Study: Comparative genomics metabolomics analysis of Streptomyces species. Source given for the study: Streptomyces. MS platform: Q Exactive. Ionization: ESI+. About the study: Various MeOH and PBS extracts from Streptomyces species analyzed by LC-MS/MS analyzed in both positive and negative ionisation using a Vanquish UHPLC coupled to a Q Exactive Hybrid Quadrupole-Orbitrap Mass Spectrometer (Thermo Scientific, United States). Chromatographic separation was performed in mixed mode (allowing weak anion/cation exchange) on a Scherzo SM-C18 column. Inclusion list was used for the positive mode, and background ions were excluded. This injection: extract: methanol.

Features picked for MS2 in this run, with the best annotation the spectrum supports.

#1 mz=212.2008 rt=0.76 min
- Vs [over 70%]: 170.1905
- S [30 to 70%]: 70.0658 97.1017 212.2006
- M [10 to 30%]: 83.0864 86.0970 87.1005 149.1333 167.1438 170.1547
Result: Ion C13H26NO+, likely [M+H]+ of C13H25NO; structure open. (p = 0.82).
Chance of each structure for C13H25NO [M+H]+: N-undec-10-enylacetamide, C=CCCCCCCCCCNC(C)=O: 0.16 | other: 0.84
Peak assignments: 70.0658 C4H8N+ | 83.0864 C6H11+ | 86.0970 C5H12N+ | 97.1017 C7H13+ | 149.1333 C11H17+ loss of C2H9NO | 167.1438 C11H19O+ loss of C2H7N | 170.1547 C10H20NO+ loss of C3H6 | 170.1905 C11H24N+ loss of C2H2O | 212.2006 C13H26NO+ (precursor)

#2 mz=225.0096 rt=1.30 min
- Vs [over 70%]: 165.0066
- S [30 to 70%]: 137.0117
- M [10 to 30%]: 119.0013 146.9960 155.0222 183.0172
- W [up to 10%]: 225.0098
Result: Ion formula probably C7H10KN2O2S+. (p = 0.85).
Peak assignments: 119.0013 C4H4KN2+ | 137.0117 C4H6KN2O+ loss of C3H4OS | 146.9960 C5H4KN2O+ loss of C2H6OS | 155.0222 C4H8KN2O2+ loss of C3H2S | 165.0066 C5H6KN2O2+ loss of C2H4S | 225.0098 C7H10KN2O2S+ (precursor)

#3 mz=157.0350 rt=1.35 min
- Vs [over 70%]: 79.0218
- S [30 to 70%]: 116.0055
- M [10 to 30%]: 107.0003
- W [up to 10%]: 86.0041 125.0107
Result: Composition C4H13O2S2+; not identified further. (p = 0.99).
Peak assignments: 79.0218 C2H7OS+ loss of C2H6OS

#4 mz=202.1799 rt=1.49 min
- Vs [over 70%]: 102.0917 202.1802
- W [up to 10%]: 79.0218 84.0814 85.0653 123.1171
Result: Neutral formula C11H23NO2 ([M+H]+); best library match 4-Hydroxy-1-(2-hydroxyethyl)-2,2,6,6-tetramethylpiperidine, SMILES CC1(C)CC(O)CC(C)(C)N1CCO. No standard was run, so an isomer is possible.
Peak assignments: 84.0814 C5H10N+ tetrahydropyridinium (piperidine type) | 85.0653 C5H9O+ | 102.0917 C5H12NO+ | 123.1171 C9H15+ loss of C2H9NO2 | 202.1802 C11H24NO2+ (precursor)

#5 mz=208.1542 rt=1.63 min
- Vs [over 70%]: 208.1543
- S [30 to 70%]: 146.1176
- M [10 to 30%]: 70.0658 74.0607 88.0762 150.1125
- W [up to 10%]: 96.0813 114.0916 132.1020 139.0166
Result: Composition C9H22NO4+; not identified further. (p = 1.00).
Chance of each structure for C9H22NO4 [M]+: tris(2-hydroxyethyl)-(2-hydroxypropyl)azanium, CC(O)C[N+](CCO)(CCO)CCO: 0.19 | other: 0.81
Peak assignments: 70.0658 C4H8N+ | 74.0607 C3H8NO+ | 88.0762 C4H10NO+ | 96.0813 C6H10N+ | 114.0916 C6H12NO+ loss of C3H10O3 | 132.1020 C6H14NO2+ loss of C3H8O2 | 146.1176 C7H16NO2+ loss of C2H6O2 | 150.1125 C6H16NO3+ loss of C3H6O | 208.1543 C9H22NO4+ (precursor)

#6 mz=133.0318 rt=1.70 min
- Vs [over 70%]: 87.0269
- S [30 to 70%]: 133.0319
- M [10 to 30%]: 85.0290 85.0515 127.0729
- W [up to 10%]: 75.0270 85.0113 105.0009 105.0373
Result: Ion C5H9O2S+, likely [M+H]+ of C5H8O2S; structure open. (p = 0.92).
Chance of each structure for C5H8O2S [M+H]+: 3-methylsulfanyloxolan-2-one, CSC1CCOC1=O: 0.49 | C=CCOC(=O)SC (in silico): 0.04 | other: 0.47
Peak assignments: 75.0270 C3H7S+ loss of C2H2O2 | 85.0113 C4H5S+ loss of CH4O2 | 85.0290 C4H5O2+ loss of CH4S | 87.0269 C4H7S+ loss of CH2O2 | 105.0009 C3H5O2S+ loss of C2H4 | 105.0373 C4H9OS+ loss of CO | 133.0319 C5H9O2S+ (precursor)

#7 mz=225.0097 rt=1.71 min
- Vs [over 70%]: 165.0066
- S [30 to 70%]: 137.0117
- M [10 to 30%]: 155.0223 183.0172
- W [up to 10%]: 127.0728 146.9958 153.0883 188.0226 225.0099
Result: Ion formula probably C7H10KN2O2S+. (p = 0.85).
Peak assignments: 137.0117 C4H6KN2O+ loss of C3H4OS | 146.9958 C5H4KN2O+ loss of C2H6OS | 155.0223 C4H8KN2O2+ loss of C3H2S | 165.0066 C5H6KN2O2+ loss of C2H4S | 225.0099 C7H10KN2O2S+ (precursor)

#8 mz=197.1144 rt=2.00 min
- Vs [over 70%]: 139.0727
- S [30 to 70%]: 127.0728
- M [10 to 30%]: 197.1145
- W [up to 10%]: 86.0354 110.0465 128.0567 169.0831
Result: Ion C7H13N6O+, likely [M+H]+ of C7H12N6O; structure open. (p = 0.95).
Chance of each structure for C7H12N6O [M+H]+: CC(=O)CCNc1nc(N)nc(N)n1 (in silico): 0.19 | 2-N-(prop-2-enoxymethyl)-1,3,5-triazine-2,4,6-triamine, C=CCOCNc1nc(N)nc(N)n1: 0.14 | other: 0.67

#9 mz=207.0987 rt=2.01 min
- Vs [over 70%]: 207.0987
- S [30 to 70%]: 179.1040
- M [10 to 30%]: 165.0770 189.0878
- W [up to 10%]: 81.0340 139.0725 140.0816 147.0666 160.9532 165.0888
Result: Ion C8H11N6O+, likely [M+H]+ of C8H10N6O; structure open. (p = 0.92).
Peak assignments: 140.0816 C6H10N3O+ loss of C2HN3 | 147.0666 C7H7N4+ loss of CH4N2O | 165.0770 C7H9N4O+ loss of CH2N2 | 165.0888 C6H9N6+ loss of C2H2O | 179.1040 C7H11N6+ loss of CO | 207.0987 C8H11N6O+ (precursor)

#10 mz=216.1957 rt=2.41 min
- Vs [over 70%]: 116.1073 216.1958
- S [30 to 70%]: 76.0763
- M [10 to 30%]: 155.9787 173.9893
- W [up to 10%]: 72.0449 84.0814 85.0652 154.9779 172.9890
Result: Ion C12H26NO2+, likely [M+H]+ of C12H25NO2; structure open. (p = 0.98).
Peak assignments: 72.0449 C3H6NO+ | 76.0763 C3H10NO+ | 84.0814 C5H10N+ | 85.0652 C5H9O+ | 116.1073 C6H14NO+ | 216.1958 C12H26NO2+ (precursor)

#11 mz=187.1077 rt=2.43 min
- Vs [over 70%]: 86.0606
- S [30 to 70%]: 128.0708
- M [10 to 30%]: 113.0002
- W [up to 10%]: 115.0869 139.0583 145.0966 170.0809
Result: Composition C8H15N2O3+; not identified further. (p = 0.99).
Peak assignments: 86.0606 C4H8NO+ | 115.0869 C5H11N2O+ loss of C3H4O2 | 128.0708 C6H10NO2+ loss of C2H5NO | 170.0809 C8H12NO3+ loss of NH3

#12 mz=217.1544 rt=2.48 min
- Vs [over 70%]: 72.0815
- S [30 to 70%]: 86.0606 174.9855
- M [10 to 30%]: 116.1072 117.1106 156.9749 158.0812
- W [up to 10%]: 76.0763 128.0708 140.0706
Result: Ion C10H21N2O3+, likely [M+H]+ of C10H20N2O3; structure open. (p = 0.96).
Peak assignments: 72.0815 C4H10N+ | 76.0763 C3H10NO+ | 86.0606 C4H8NO+ | 116.1072 C6H14NO+ | 128.0708 C6H10NO2+ loss of C4H11NO | 140.0706 C7H10NO2+ loss of C3H11NO | 158.0812 C7H12NO3+ loss of C3H9N

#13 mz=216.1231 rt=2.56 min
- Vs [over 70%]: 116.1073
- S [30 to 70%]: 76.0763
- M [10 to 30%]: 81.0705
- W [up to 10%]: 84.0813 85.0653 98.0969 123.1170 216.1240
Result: Composition C10H18NO4+; not identified further. (p = 0.99).
Peak assignments: 76.0763 C3H10NO+ | 81.0705 C6H9+ | 84.0813 C5H10N+ | 85.0653 C5H9O+ | 98.0969 C6H12N+ | 116.1073 C6H14NO+ | 123.1170 C9H15+ loss of CH3NO4 | 216.1240 C10H18NO4+ (precursor)

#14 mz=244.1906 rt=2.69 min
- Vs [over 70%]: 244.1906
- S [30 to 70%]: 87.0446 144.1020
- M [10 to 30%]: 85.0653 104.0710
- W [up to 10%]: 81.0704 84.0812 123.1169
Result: Ion C13H26NO3+, likely [M+H]+ of C13H25NO3; structure open. (p = 0.98).
Chance of each structure for C13H25NO3 [M+H]+: CC(=O)OCCN1C(C)(C)CC(O)CC1(C)C (in silico): 0.13 | CC1(C)CC(O)CC(C)(C)N1CCCC(=O)O: 0.06 | other: 0.81
Peak assignments: 81.0704 C6H9+ | 84.0812 C5H10N+ | 85.0653 C5H9O+ | 87.0446 C4H7O2+ | 104.0710 C4H10NO2+ | 123.1169 C9H15+ | 144.1020 C7H14NO2+ | 244.1906 C13H26NO3+ (precursor)

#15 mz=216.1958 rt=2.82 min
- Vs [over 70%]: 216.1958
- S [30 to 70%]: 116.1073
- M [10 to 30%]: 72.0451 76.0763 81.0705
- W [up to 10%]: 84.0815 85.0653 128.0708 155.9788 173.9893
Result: Ion C12H26NO2+, likely [M+H]+ of C12H25NO2; structure open. (p = 0.98).
Peak assignments: 72.0451 C3H6NO+ | 76.0763 C3H10NO+ | 81.0705 C6H9+ | 84.0815 C5H10N+ | 85.0653 C5H9O+ | 116.1073 C6H14NO+ | 216.1958 C12H26NO2+ (precursor)

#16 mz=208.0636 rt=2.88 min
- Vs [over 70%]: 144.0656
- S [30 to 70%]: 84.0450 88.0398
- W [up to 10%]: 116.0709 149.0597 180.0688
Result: Ion C7H14NO4S+, likely [M+H]+ of C7H13NO4S; structure open. (p = 0.97).
Peak assignments: 84.0450 C4H6NO+ | 88.0398 C3H6NO2+ | 116.0709 C5H10NO2+ loss of C2H4O2S | 144.0656 C6H10NO3+ loss of CH4OS | 180.0688 C6H14NO3S+ loss of CO

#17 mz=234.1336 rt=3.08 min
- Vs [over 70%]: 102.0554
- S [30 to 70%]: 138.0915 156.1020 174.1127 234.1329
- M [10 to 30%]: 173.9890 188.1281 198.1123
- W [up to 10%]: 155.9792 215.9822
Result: Ion C10H20NO5+, likely [M+H]+ of C10H19NO5; structure open. Class: Carboxylic acids and derivatives. (p = 0.98).
Peak assignments: 102.0554 C4H8NO2+ | 138.0915 C8H12NO+ loss of C2H8O4 | 156.1020 C8H14NO2+ loss of C2H6O3 | 174.1127 C8H16NO3+ loss of C2H4O2 | 188.1281 C9H18NO3+ loss of CH2O2 | 198.1123 C10H16NO3+ loss of 2 H2O | 234.1329 C10H20NO5+ (precursor)

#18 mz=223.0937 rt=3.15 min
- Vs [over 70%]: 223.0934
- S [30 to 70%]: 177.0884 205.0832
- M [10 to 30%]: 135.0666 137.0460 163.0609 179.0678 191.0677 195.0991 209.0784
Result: Ion C8H11N6O2+, likely [M+H]+ of C8H10N6O2; structure open. (p = 0.77).
Chance of each structure for C8H10N6O2 [M+H]+: 2-[(2-amino-9H-purin-6-yl)amino]propanoic acid, CC(Nc1nc(N)nc2[nH]cnc12)C(=O)O: 0.19 | other: 0.81
Peak assignments: 135.0666 C6H7N4+ loss of C2H4N2O2 | 137.0460 C5H5N4O+ loss of C3H6N2O | 177.0884 C7H9N6+ loss of CH2O2 | 179.0678 C6H7N6O+ loss of C2H4O | 191.0677 C7H7N6O+ loss of CH4O | 195.0991 C7H11N6O+ loss of CO | 205.0832 C8H9N6O+ loss of H2O | 209.0784 C7H9N6O2+ loss of CH2 | 223.0934 C8H11N6O2+ (precursor)

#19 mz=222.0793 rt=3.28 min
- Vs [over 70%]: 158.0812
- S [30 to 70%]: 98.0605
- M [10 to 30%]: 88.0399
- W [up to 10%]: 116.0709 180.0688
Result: Ion C8H16NO4S+, likely [M+H]+ of C8H15NO4S; structure open. Class: Carboxylic acids and derivatives. (p = 0.99).
Peak assignments: 88.0399 C3H6NO2+ | 98.0605 C5H8NO+ | 116.0709 C5H10NO2+ | 158.0812 C7H12NO3+ loss of CH4OS | 180.0688 C6H14NO3S+ loss of C2H2O

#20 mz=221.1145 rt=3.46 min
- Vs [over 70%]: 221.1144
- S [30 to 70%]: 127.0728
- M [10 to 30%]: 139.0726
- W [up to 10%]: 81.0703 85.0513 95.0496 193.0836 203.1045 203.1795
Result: Ion C9H13N6O+, likely [M+H]+ of C9H12N6O; structure open. (p = 0.97).
Peak assignments: 193.0836 C7H9N6O+ loss of C2H4 | 203.1045 C9H11N6+ loss of H2O | 221.1144 C9H13N6O+ (precursor)

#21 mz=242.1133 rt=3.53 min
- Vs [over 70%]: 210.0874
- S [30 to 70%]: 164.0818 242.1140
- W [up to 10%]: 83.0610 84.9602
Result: Ion C10H16N3O4+, likely [M+H]+ of C10H15N3O4; structure open. (p = 0.99).
Peak assignments: 83.0610 C4H7N2+ | 164.0818 C8H10N3O+ loss of C2H6O3 | 210.0874 C9H12N3O3+ loss of CH4O | 242.1140 C10H16N3O4+ (precursor)

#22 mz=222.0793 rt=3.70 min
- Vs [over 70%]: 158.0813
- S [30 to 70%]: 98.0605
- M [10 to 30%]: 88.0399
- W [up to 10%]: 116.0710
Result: Ion C8H16NO4S+, likely [M+H]+ of C8H15NO4S; structure open. (p = 0.99).
Peak assignments: 88.0399 C3H6NO2+ | 98.0605 C5H8NO+ | 116.0710 C5H10NO2+ | 158.0813 C7H12NO3+ loss of CH4OS

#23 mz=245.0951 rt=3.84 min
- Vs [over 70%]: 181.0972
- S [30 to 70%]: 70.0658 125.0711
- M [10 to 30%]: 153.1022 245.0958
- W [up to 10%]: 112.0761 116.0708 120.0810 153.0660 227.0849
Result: Ion C10H17N2O3S+, likely [M+H]+ of C10H16N2O3S; structure open. (p = 0.93).
Chance of each structure for C10H16N2O3S [M+H]+: Cyclo(L-Pro-OMet), C[S+]([O-])CCC1NC(=O)C2CCCN2C1=O: 0.49 | other: 0.51
Peak assignments: 70.0658 C4H8N+ | 112.0761 C6H10NO+ | 116.0708 C5H10NO2+ | 120.0810 C8H10N+ | 125.0711 C6H9N2O+ | 153.0660 C7H9N2O2+ loss of C3H8OS | 153.1022 C8H13N2O+ loss of C2H4O2S | 181.0972 C9H13N2O2+ loss of CH4OS | 227.0849 C10H15N2O2S+ loss of H2O | 245.0958 C10H17N2O3S+ (precursor)

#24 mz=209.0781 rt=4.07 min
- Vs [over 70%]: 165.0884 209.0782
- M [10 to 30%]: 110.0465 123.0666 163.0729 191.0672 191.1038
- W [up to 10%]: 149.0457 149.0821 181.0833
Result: Ion formula probably C7H9N6O2+. (p = 0.65).
Peak assignments: 123.0666 C5H7N4+ loss of C2H2N2O2 | 149.0457 C6H5N4O+ loss of CH4N2O | 163.0729 C6H7N6+ loss of CH2O2 | 165.0884 C6H9N6+ loss of CO2 | 181.0833 C6H9N6O+ loss of CO | 191.0672 C7H7N6O+ loss of H2O | 209.0782 C7H9N6O2+ (precursor)

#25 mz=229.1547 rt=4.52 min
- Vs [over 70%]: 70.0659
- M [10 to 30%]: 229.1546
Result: Ion C11H21N2O3+, likely [M+H]+ of C11H20N2O3; structure open. (p = 0.90).
Chance of each structure for C11H20N2O3 [M+H]+: Pro-ile, CCC(C)C(NC(=O)C1CCCN1)C(=O)O: 0.28 | other: 0.72
Peak assignments: 70.0659 C4H8N+ | 229.1546 C11H21N2O3+ (precursor)

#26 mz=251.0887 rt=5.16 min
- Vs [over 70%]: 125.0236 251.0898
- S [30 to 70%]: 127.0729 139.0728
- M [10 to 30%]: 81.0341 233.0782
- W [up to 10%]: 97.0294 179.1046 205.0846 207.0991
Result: Ion formula probably C9H11N6O3+. (p = 0.51).
Peak assignments: 81.0341 C5H5O+ | 97.0294 C5H5O2+ | 179.1046 C7H11N6+ loss of C2O3 | 205.0846 C8H9N6O+ loss of CH2O2 | 207.0991 C8H11N6O+ loss of CO2 | 233.0782 C9H9N6O2+ loss of H2O | 251.0898 C9H11N6O3+ (precursor)

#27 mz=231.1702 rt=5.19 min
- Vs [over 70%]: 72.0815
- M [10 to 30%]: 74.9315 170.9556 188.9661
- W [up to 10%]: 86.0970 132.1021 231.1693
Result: Ion C11H23N2O3+, likely [M+H]+ of C11H22N2O3; structure open. Class: Carboxylic acids and derivatives. (p = 0.97).
Chance of each structure for C11H22N2O3 [M+H]+: Valylleucine, CC(C)CC(NC(=O)C(N)C(C)C)C(=O)O: 0.08 | ValylIsoleucine, CCC(C)C(NC(=O)C(N)C(C)C)C(=O)O: 0.05 | other: 0.87
Peak assignments: 72.0815 C4H10N+ | 86.0970 C5H12N+ | 132.1021 C6H14NO2+ loss of C5H9NO | 231.1693 C11H23N2O3+ (precursor)

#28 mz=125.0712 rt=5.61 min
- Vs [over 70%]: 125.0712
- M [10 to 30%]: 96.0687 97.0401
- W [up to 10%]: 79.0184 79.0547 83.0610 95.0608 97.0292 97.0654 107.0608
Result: Composition C6H9N2O+; not identified further. (p = 0.95).
Chance of each structure for C6H8N2O [M+H]+: Cn1cnc(CC=O)c1: 0.12 | other: 0.88
Peak assignments: 79.0184 C5H3O+ loss of CH6N2 | 83.0610 C4H7N2+ loss of C2H2O | 95.0608 C5H7N2+ loss of CH2O | 97.0401 C4H5N2O+ loss of C2H4 | 107.0608 C6H7N2+ loss of H2O | 125.0712 C6H9N2O+ (precursor)

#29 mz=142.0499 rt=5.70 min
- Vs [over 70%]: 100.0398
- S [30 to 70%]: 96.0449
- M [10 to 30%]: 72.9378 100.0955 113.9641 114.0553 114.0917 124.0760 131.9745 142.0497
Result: Composition C6H8NO3+; not identified further. (p = 0.99).
Peak assignments: 96.0449 C5H6NO+ loss of CH2O2 | 100.0398 C4H6NO2+ loss of C2H2O | 114.0553 C5H8NO2+ loss of CO | 142.0497 C6H8NO3+ (precursor)

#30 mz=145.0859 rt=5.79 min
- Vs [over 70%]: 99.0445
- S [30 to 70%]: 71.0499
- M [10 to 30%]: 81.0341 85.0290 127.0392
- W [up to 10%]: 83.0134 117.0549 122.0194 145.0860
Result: Ion C7H13O3+, likely [M+H]+ of C7H12O3; structure open. (p = 0.98).
Chance of each structure for C7H12O3 [M+H]+: Ethyl levulinate, CCOC(=O)CCC(C)=O: 0.26 | other: 0.74
Peak assignments: 71.0499 C4H7O+ loss of C3H6O2 | 81.0341 C5H5O+ loss of C2H8O2 | 83.0134 C4H3O2+ loss of C3H10O | 85.0290 C4H5O2+ loss of C3H8O | 99.0445 C5H7O2+ loss of C2H6O | 117.0549 C5H9O3+ loss of C2H4 | 145.0860 C7H13O3+ (precursor)

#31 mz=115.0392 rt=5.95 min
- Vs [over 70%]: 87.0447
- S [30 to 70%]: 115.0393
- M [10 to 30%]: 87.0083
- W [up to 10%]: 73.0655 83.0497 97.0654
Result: Composition C5H7O3+; not identified further. Possibly formed in the source. (p = 1.00).
Peak assignments: 87.0083 C3H3O3+ loss of C2H4 | 87.0447 C4H7O2+ loss of CO | 115.0393 C5H7O3+ (precursor)

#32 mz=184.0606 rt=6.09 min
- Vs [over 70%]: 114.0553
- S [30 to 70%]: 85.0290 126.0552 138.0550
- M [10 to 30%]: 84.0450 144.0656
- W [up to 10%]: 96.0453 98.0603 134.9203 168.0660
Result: Composition C8H10NO4+; not identified further. (p = 0.99).
Peak assignments: 84.0450 C4H6NO+ | 85.0290 C4H5O2+ loss of C4H5NO2 | 96.0453 C5H6NO+ loss of C3H4O3 | 98.0603 C5H8NO+ loss of C3H2O3 | 114.0553 C5H8NO2+ loss of C3H2O2 | 126.0552 C6H8NO2+ loss of C2H2O2 | 138.0550 C7H8NO2+ loss of CH2O2

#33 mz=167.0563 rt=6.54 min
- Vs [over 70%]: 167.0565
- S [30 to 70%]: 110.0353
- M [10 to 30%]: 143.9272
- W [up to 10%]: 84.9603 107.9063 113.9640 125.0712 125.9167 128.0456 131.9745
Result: Ion C6H7N4O2+, likely [M+H]+ of C6H6N4O2; structure open. (p = 0.97).
Chance of each structure for C6H6N4O2 [M+H]+: 1-Methylxanthine, Cn1c(=O)[nH]c2nc[nH]c2c1=O: 0.49 | 3-imino-5-methylpyrrolo[3,4-c]pyrazole-4,6-diol, Cn1c(O)c2c(c1O)C(=N)N=N2: 0.07 | other: 0.44
Peak assignments: 110.0353 C4H4N3O+ loss of C2H3NO | 128.0456 C4H6N3O2+ loss of C2HN | 167.0565 C6H7N4O2+ (precursor)

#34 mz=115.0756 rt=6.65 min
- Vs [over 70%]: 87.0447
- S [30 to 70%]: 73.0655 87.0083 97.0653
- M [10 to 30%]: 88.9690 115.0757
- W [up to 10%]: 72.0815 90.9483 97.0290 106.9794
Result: Ion C6H11O2+, likely [M+H]+ of C6H10O2; structure open. (p = 0.94).
Chance of each structure for C6H10O2 [M+H]+: 5-Hexanolide, CC1CCCC(=O)O1: 0.18 | 3-hexenoic acid, CCC=CCC(=O)O: 0.08 | Hexane-2,5-dione, CC(=O)CCC(C)=O: 0.04 | 4-ethyl-4-methyloxetan-2-one, CCC1(C)CC(=O)O1: 0.03 | Gamma-Caprolactone, CCC1CCC(=O)O1: 0.03 | other: 0.64
Peak assignments: 73.0655 C4H9O+ loss of C2H2O | 87.0447 C4H7O2+ loss of C2H4 | 97.0653 C6H9O+ loss of H2O | 115.0757 C6H11O2+ (precursor)

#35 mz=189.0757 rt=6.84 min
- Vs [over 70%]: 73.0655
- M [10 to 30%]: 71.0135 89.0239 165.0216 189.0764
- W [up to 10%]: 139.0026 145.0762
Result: Composition C8H13O5+; not identified further. (p = 0.99).
Peak assignments: 71.0135 C3H3O2+ | 73.0655 C4H9O+ | 89.0239 C3H5O3+ | 189.0764 C8H13O5+ (precursor)

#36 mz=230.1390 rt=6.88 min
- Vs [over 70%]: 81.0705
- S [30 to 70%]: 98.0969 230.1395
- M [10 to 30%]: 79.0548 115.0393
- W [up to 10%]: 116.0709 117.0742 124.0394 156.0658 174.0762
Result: Composition C11H20NO4+; not identified further. (p = 0.99).
Peak assignments: 79.0548 C6H7+ | 81.0705 C6H9+ | 98.0969 C6H12N+ | 115.0393 C5H7O3+ | 116.0709 C5H10NO2+ | 124.0394 C6H6NO2+ | 156.0658 C7H10NO3+ loss of C4H10O | 174.0762 C7H12NO4+ loss of C4H8 | 230.1395 C11H20NO4+ (precursor)

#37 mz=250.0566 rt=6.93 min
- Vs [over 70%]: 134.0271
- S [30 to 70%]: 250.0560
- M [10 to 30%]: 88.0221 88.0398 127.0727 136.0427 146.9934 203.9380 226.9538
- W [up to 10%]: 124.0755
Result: Ion C9H16NO3S2+, likely [M+H]+ of C9H15NO3S2; structure open. (p = 0.94).
Peak assignments: 88.0221 C3H6NS+ | 88.0398 C3H6NO2+ | 124.0755 C7H10NO+ | 134.0271 C4H8NO2S+ | 136.0427 C4H10NO2S+ | 146.9934 C5H7OS2+ | 250.0560 C9H16NO3S2+ (precursor)

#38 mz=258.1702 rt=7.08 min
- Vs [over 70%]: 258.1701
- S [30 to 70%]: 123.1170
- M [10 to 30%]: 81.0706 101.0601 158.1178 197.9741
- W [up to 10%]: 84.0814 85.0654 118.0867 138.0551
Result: Composition C13H24NO4+; not identified further. (p = 0.94).
Chance of each structure for C13H23NO4 [M+H]+: 4-oxo-4-(2,2,6,6-tetramethylpiperidin-4-yl)oxybutanoic acid, CC1(C)CC(OC(=O)CCC(=O)O)CC(C)(C)N1: 0.13 | other: 0.87
Peak assignments: 81.0706 C6H9+ | 84.0814 C5H10N+ | 85.0654 C5H9O+ | 101.0601 C5H9O2+ | 118.0867 C5H12NO2+ | 123.1170 C9H15+ | 138.0551 C7H8NO2+ | 158.1178 C8H16NO2+ | 258.1701 C13H24NO4+ (precursor)
